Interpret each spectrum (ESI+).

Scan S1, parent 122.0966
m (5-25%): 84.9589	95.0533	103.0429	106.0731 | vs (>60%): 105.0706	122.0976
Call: Ion formula C8H12N+; adduct and structure open. Estimated probability 0.92. Observed at 0.9 min.
Peak assignments: 122.0976 C8H12N+ precursor; 105.0706 C8H9+ loss of NH3

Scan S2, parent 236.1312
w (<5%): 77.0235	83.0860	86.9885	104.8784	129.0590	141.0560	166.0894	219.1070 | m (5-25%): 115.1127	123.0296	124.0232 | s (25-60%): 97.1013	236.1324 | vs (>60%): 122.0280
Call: Ion C10H22NO3S+, likely [M+H]+ of C10H21NO3S; structure open. Likely class: Carboxylic acids and derivatives. Estimated probability 0.96. Observed at 2.0 min.
Chance of each structure for C10H21NO3S [M+H]+: 0.41 S-(1-hydroxy-3-methylhexan-3-yl)-cysteine, CCCC(C)(CCO)SCC(N)C(=O)O; 0.59 not listed
Peak assignments: 236.1324 C10H22NO3S+ precursor; 124.0232 C6H6NS+; 122.0280 C3H8NO2S+; 115.1127 C7H15O+; 97.1013 C7H13+; 86.9885 C3H3OS+; 83.0860 C6H11+; 77.0235 C2H5O3+

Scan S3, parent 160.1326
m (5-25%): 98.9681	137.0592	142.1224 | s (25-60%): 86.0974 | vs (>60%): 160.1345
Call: Ion formula C8H18NO2+; adduct and structure open. Estimated probability 0.98. Observed at 2.2 min.
Peak assignments: 160.1345 C8H18NO2+ precursor; 142.1224 C8H16NO+ loss of H2O; 86.0974 C5H12N+ loss of C3H6O2

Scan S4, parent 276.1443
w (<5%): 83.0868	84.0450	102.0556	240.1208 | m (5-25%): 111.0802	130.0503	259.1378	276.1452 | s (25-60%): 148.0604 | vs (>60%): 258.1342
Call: Ion C12H22NO6+, likely [M+H]+ of C12H21NO6; structure open. Likely class: Carboxylic acids and derivatives. Estimated probability 0.99. Observed at 2.3 min.
Chance of each structure for C12H21NO6 [M+H]+: 0.08 CCCC(O)CCC(=O)NC(CCC(=O)O)C(=O)O (in silico); 0.08 2-(3-hydroxyheptanoylamino)pentanedioic acid, CCCCC(O)CC(=O)NC(CCC(=O)O)C(=O)O (in silico); 0.84 not listed
Peak assignments: 276.1452 C12H22NO6+ precursor; 258.1342 C12H20NO5+ loss of H2O; 240.1208 C12H18NO4+ loss of 2 H2O; 148.0604 C5H10NO4+; 130.0503 C5H8NO3+; 111.0802 C7H11O+; 102.0556 C4H8NO2+

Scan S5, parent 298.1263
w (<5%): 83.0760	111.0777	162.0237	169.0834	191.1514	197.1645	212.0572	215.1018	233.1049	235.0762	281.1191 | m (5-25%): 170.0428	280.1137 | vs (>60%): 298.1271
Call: Ion C12H21NNaO6+, likely [M+Na]+ of C12H21NO6; structure open. Likely class: Carboxylic acids and derivatives. This ion alone may not settle the call. Estimated probability 0.93. Observed at 2.3 min.
Peak assignments: 298.1271 C12H21NNaO6+ precursor; 280.1137 C12H19NNaO5+ loss of H2O; 233.1049 C10H17O6+ loss of C2H4NNa; 169.0834 C7H14NaO3+; 111.0777 C5H12NaO+

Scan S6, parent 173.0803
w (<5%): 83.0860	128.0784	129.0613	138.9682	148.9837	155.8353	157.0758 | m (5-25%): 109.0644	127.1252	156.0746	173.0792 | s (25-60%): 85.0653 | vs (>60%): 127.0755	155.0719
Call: Ion C8H13O4+, likely [M+H]+ of C8H12O4; structure open. Estimated probability 0.98. Observed at 2.5 min.
Peak assignments: 173.0792 C8H13O4+ precursor; 155.0719 C8H11O3+ loss of H2O; 127.0755 C7H11O2+ loss of CH2O2; 109.0644 C7H9O+ loss of CH2O2 + H2O; 85.0653 C5H9O+ loss of C3H4O3

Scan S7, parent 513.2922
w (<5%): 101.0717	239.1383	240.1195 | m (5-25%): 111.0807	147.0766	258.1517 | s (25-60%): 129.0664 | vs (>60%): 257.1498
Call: Ion formula C24H41N4O8+; adduct and structure open. Likely class: Carboxylic acids and derivatives. Estimated probability 0.94. Observed at 2.8 min.
Peak assignments: 257.1498 C12H21N2O4+; 147.0766 C5H11N2O3+; 129.0664 C5H9N2O2+; 111.0807 C7H11O+; 101.0717 C4H9N2O+

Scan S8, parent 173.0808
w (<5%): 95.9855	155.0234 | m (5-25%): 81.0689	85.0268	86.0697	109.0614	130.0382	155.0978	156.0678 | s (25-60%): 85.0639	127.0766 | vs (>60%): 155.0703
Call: Ion C8H13O4+, likely [M+H]+ of C8H12O4; structure open. Estimated probability 0.96. Observed at 2.9 min.
Peak assignments: 155.0703 C8H11O3+ loss of H2O; 127.0766 C7H11O2+ loss of CH2O2; 85.0639 C5H9O+ loss of C3H4O3; 85.0268 C4H5O2+ loss of C4H8O2; 81.0689 C6H9+ loss of C2H4O4

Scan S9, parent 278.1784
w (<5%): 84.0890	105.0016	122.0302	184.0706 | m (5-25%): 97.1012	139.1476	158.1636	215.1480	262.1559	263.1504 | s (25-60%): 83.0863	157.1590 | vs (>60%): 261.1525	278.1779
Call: Ion formula C13H28NO3S+; adduct and structure open. Likely class: Carboxylic acids and derivatives. Estimated probability 0.94. Observed at 3.7 min.
Peak assignments: 278.1779 C13H28NO3S+ precursor; 261.1525 C13H25O3S+ loss of NH3; 215.1480 C12H23OS+ loss of CH5NO2; 157.1590 C10H21O+; 139.1476 C10H19+; 105.0016 C3H5O2S+; 97.1012 C7H13+; 83.0863 C6H11+

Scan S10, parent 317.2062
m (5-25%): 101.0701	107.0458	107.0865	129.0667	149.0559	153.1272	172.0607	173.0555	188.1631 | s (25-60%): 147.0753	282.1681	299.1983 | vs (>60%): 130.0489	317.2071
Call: Ion C15H29N2O5+, likely [M+H]+ of C15H28N2O5; structure open. Likely class: Carboxylic acids and derivatives. Estimated probability 0.94. Observed at 3.7 min.
Chance of each structure for C15H28N2O5 [M+H]+: 0.09 3-hydroxydecanoyl glutamine, CCCCCCCC(O)CC(=O)NC(CCC(N)=O)C(=O)O (in silico); 0.04 NC(=O)CCC(NC(=O)CCCCCCCCCO)C(=O)O (in silico); 0.87 not listed
Peak assignments: 317.2071 C15H29N2O5+ precursor; 299.1983 C15H27N2O4+ loss of H2O; 282.1681 C15H24NO4+ loss of H2O + NH3; 188.1631 C10H22NO2+; 173.0555 C6H9N2O4+; 172.0607 C7H10NO4+; 153.1272 C10H17O+; 149.0559 C4H9N2O4+; 147.0753 C5H11N2O3+; 130.0489 C5H8NO3+; 129.0667 C5H9N2O2+; 107.0865 C8H11+; 107.0458 C2H7N2O3+; 101.0701 C4H9N2O+

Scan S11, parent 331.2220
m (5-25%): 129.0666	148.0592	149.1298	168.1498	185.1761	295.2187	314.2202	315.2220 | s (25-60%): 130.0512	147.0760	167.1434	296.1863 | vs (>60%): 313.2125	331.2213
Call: Ion C16H31N2O5+, likely [M+H]+ of C16H30N2O5; structure open. Likely class: Carboxylic acids and derivatives. Estimated probability 0.94. Observed at 4.0 min.
Peak assignments: 331.2213 C16H31N2O5+ precursor; 313.2125 C16H29N2O4+ loss of H2O; 296.1863 C16H26NO4+ loss of H2O + NH3; 167.1434 C11H19O+; 149.1298 C6H17N2O2+; 148.0592 C5H10NO4+; 147.0760 C5H11N2O3+; 130.0512 C5H8NO3+; 129.0666 C5H9N2O2+

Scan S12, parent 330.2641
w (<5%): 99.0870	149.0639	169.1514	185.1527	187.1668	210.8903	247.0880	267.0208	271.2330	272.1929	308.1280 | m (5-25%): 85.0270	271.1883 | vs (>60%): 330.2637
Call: acylcarnitine; CAR 11:0; C18H35NO4; [M+H]+. Branching and the place of the chain on the backbone are not determined. Observed at 4.5 min.
Peak assignments: 330.2637 C18H36NO4+ precursor; 271.1883 C15H27O4+ loss of C3H9N; 185.1527 C11H21O2+; 85.0270 C4H5O2+

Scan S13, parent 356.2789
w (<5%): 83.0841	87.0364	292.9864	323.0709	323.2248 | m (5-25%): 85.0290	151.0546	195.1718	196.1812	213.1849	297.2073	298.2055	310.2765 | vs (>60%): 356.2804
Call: Level 3: CAR 13:1 | C20H37NO4 | [M+H]+. Observed at 5.1 min.
Peak assignments: 356.2804 C20H38NO4+ precursor; 310.2765 C19H36NO2+ loss of CH2O2; 297.2073 C17H29O4+ loss of C3H9N; 213.1849 C13H25O2+; 85.0290 C4H5O2+; 83.0841 C6H11+

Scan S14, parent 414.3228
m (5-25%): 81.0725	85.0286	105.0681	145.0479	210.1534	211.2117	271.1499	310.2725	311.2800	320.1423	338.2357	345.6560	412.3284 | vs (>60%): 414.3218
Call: acylcarnitine; CAR 16:1;O; C23H43NO5; [M+H]+. The places of the oxygens and of any double bond are not determined. Observed at 5.1 min.
Peak assignments: 414.3218 C23H44NO5+ precursor; 310.2725 C19H36NO2+; 145.0479 C6H9O4+; 105.0681 C8H9+; 85.0286 C4H5O2+

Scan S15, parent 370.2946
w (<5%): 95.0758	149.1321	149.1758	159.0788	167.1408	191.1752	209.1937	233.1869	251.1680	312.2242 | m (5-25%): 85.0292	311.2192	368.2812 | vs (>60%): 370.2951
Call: [M+H]+ of CAR 14:1, C21H39NO4 (rule-based lipid annotation). Observed at 5.1 min.
Peak assignments: 370.2951 C21H40NO4+ precursor; 311.2192 C18H31O4+ loss of C3H9N; 159.0788 C11H11O+; 149.1321 C11H17+; 85.0292 C4H5O2+

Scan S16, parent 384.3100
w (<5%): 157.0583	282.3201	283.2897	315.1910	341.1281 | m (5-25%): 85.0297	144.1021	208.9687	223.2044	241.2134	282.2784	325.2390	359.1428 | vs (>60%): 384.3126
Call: [M+H]+ of CAR 15:1, C22H41NO4 (rule-based lipid annotation). Double-bond position and branching are not determined. Observed at 5.5 min.
Peak assignments: 384.3126 C22H42NO4+ precursor; 325.2390 C19H33O4+ loss of C3H9N; 282.2784 C18H36NO+; 223.2044 C15H27O+; 144.1021 C7H14NO2+; 85.0297 C4H5O2+

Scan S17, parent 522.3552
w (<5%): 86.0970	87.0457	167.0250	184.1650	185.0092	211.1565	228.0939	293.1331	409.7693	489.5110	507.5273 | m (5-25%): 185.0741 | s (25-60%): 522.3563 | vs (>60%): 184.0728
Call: Ion formula C26H53NO7P+; adduct and structure open. Likely class: Glycerophospholipids. Estimated probability 1.00. Observed at 5.9 min.
Peak assignments: 522.3563 C26H53NO7P+ precursor; 184.0728 C5H15NO4P+

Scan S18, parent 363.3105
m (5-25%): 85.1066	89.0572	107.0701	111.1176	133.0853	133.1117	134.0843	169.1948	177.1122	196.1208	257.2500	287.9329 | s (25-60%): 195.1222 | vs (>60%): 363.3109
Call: Ion C20H43O5+, likely [M+H]+ of C20H42O5; structure open. Likely class: Organooxygen compounds. Estimated probability 0.91. Observed at 6.7 min.
Chance of each structure for C20H42O5 [M+H]+: 0.42 3,6,9,12-Tetraoxatetracosan-1-ol, CCCCCCCCCCCCOCCOCCOCCOCCO; 0.05 2-[2-[2-[2-(3-methylundecoxy)ethoxy]ethoxy]ethoxy]ethanol, CCCCCCCCC(C)CCOCCOCCOCCOCCO; 0.04 2-[2-[2-[2-(2-methylundecoxy)ethoxy]ethoxy]ethoxy]ethanol, CCCCCCCCCC(C)COCCOCCOCCOCCO; 0.04 2-[2-[2-(2-dodecan-5-yloxyethoxy)ethoxy]ethoxy]ethanol, CCCCCCCC(CCCC)OCCOCCOCCOCCO; 0.03 2-[2-[2-(2-dodecan-2-yloxyethoxy)ethoxy]ethoxy]ethanol, CCCCCCCCCCC(C)OCCOCCOCCOCCO; 0.42 not listed
Peak assignments: 363.3109 C20H43O5+ precursor; 257.2500 C16H33O2+; 195.1222 C8H19O5+; 169.1948 C12H25+; 111.1176 C8H15+; 107.0701 C4H11O3+

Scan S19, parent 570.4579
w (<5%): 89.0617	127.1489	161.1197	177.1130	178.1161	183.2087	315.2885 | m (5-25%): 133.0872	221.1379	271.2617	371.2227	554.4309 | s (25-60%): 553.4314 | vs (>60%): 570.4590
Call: Ion formula C29H64NO9+; adduct and structure open. Likely class: Organooxygen compounds. Estimated probability 0.97. Observed at 7.0 min.
Peak assignments: 570.4590 C29H64NO9+ precursor; 554.4309 C28H60NO9+ loss of CH4; 553.4314 C29H61O9+ loss of NH3; 271.2617 C17H35O2+; 221.1379 C10H21O5+; 183.2087 C13H27+; 177.1130 C8H17O4+; 133.0872 C6H13O3+; 127.1489 C9H19+

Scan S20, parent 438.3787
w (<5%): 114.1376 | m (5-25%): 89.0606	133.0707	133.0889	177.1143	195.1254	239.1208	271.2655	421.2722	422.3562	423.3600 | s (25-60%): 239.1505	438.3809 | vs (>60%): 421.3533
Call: Ion C23H52NO6+, likely [M+NH4]+ of C23H48O6; structure open. Likely class: Organooxygen compounds. Estimated probability 0.93. Observed at 7.0 min.
Chance of each structure for C23H48O6 [M+NH4]+: 0.37 2-[2-[2-[2-(2-tridecoxyethoxy)ethoxy]ethoxy]ethoxy]ethanol, CCCCCCCCCCCCCOCCOCCOCCOCCOCCO; 0.03 CCCCCCCCCCC(C)COCCOCCOCCOCCOCCO (in silico); 0.60 not listed
Peak assignments: 438.3809 C23H52NO6+ precursor; 421.3533 C23H49O6+ loss of NH3; 239.1505 C10H23O6+

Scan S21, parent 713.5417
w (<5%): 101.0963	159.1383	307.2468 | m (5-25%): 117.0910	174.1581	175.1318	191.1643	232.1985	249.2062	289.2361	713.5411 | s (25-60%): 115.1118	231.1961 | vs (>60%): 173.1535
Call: Ion formula C37H77O12+; adduct and structure open. Likely class: Organooxygen compounds. Estimated probability 0.92. Observed at 7.1 min.
Peak assignments: 713.5411 C37H77O12+ precursor; 307.2468 C16H35O5+; 289.2361 C16H33O4+; 249.2062 C13H29O4+; 231.1961 C13H27O3+; 191.1643 C10H23O3+; 175.1318 C9H19O3+; 173.1535 C10H21O2+; 159.1383 C9H19O2+; 117.0910 C6H13O2+; 115.1118 C7H15O+; 101.0963 C6H13O+

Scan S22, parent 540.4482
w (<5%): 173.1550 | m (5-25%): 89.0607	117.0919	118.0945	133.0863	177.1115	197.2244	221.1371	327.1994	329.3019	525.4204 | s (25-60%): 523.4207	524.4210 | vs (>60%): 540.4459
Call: Ion formula C28H62NO8+; adduct and structure open. Estimated probability 0.93. Observed at 7.3 min.
Peak assignments: 540.4459 C28H62NO8+ precursor; 523.4207 C28H59O8+ loss of NH3; 327.1994 C14H31O8+; 197.2244 C14H29+; 173.1550 C10H21O2+; 117.0919 C6H13O2+

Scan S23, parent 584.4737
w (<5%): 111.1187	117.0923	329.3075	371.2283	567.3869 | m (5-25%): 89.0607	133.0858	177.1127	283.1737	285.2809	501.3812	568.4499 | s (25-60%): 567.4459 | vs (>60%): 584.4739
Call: Ion C30H66NO9+, likely [M+NH4]+ of C30H62O9; structure open. Likely class: Organooxygen compounds. Estimated probability 0.91. Observed at 7.3 min.
Chance of each structure for C30H62O9 [M+NH4]+: 0.51 CCCCCCCCCCCCCCOCCOCCOCCOCCOCCOCCOCCOCCO; 0.49 not listed
Peak assignments: 584.4739 C30H66NO9+ precursor; 567.4459 C30H63O9+ loss of NH3; 371.2283 C16H35O9+; 285.2809 C18H37O2+; 283.1737 C12H27O7+; 177.1127 C8H17O4+; 133.0858 C6H13O3+; 117.0923 C6H13O2+; 111.1187 C8H15+; 89.0607 C4H9O2+

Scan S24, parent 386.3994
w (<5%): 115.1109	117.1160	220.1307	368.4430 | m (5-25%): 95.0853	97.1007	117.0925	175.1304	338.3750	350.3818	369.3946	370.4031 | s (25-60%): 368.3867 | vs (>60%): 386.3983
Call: Ion formula probably C24H52NO2+. Estimated probability 0.78. Observed at 7.4 min.
Peak assignments: 386.3983 C24H52NO2+ precursor; 368.3867 C24H50NO+ loss of H2O; 350.3818 C24H48N+ loss of 2 H2O; 338.3750 C23H48N+ loss of CH4O2; 117.0925 C6H13O2+; 115.1109 C7H15O+; 97.1007 C7H13+; 95.0853 C7H11+

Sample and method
Organism or sample type: Homo sapiens
Mass spectrometer: maXis
Material: skin swab, armpit
Time: Week 8
Clinical group: healthy
Method: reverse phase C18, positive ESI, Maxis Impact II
Title: Lululemon clothes study
Tags: clothes, beauty
